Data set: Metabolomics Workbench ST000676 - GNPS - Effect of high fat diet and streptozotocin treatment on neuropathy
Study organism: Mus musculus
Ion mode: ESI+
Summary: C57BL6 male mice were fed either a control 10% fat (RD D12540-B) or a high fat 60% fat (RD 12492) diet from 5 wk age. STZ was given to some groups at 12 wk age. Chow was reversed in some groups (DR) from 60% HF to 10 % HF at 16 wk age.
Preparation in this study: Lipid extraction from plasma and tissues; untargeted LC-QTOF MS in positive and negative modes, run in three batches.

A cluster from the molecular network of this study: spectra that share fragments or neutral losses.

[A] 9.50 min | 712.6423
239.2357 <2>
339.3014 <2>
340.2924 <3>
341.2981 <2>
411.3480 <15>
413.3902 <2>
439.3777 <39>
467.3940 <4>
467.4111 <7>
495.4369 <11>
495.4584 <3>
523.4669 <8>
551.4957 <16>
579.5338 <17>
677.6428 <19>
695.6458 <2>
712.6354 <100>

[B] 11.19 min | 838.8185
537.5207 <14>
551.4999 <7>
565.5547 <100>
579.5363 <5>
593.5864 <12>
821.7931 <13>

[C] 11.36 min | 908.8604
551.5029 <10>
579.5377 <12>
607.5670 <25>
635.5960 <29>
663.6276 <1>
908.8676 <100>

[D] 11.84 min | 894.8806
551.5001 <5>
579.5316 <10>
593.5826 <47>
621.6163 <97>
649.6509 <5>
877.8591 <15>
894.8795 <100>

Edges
B to D: +56.0621, +C4H8
B to C: +70.0418, +C4H6O
A to C: +196.2180, +C14H28

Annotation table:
B: Tentative composition C53H108NO5+.
D: Tentative composition C57H116NO5+.
C: Tentative composition C57H114NO6+.
A: Fragments: 579.5338 C37H71O4+, 439.3777 C27H51O4+. Lipid: TG 40:0 (C43H82O6, [M+NH4]+). Sum composition; the individual chains are not resolved.
